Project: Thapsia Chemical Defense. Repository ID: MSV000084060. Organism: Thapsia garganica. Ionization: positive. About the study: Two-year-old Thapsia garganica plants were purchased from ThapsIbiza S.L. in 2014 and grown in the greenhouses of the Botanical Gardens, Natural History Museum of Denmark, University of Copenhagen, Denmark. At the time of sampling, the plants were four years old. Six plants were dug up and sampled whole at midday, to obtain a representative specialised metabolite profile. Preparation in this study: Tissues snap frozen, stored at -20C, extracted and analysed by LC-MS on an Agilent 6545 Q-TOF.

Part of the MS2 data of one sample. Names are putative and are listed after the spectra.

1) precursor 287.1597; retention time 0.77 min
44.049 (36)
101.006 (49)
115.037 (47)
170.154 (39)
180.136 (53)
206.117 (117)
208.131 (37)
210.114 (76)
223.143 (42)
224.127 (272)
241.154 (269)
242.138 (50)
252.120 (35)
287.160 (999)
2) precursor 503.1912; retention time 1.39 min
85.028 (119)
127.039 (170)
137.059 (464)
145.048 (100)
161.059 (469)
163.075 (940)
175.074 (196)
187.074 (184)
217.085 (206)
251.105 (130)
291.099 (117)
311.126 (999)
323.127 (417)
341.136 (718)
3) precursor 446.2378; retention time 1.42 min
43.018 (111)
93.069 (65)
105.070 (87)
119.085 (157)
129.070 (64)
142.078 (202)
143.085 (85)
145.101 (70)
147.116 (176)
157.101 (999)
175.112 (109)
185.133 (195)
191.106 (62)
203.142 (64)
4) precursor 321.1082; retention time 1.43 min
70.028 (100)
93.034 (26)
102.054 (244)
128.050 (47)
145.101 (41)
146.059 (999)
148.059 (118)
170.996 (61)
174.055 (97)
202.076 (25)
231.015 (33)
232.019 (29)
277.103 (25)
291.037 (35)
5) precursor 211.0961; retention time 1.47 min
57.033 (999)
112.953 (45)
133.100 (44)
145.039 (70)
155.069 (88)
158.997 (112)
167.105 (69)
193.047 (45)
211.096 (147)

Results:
1 (287.1597): Ion formula probably C13H23N2O5+. Likely class: Carboxylic acids and derivatives.
2 (503.1912): Composition C26H31O10+; not identified further.
3 (446.2378): C21H36NO9+; most likely C21H32O9 as [M+NH4]+. No structure assigned.
4 (321.1082): Peaks explained: 146.059 C9H8NO+, 128.050 C9H6N+, 102.054 C4H8NO2+, 70.028 C3H4NO+. C15H17N2O6+; most likely C15H16N2O6 as [M+H]+. No structure assigned.
Chance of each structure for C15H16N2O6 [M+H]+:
- 0.33 COC(=O)CC(NC(=O)CC1C(=O)Nc2ccccc21)C(=O)O
- 0.67 something else
5 (211.0961): C11H15O4+; most likely C11H14O4 as [M+H]+. No structure assigned.
Chance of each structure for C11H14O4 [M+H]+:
- 0.48 Propiosyringone, CCC(=O)c1cc(OC)c(O)c(OC)c1
- 0.52 something else
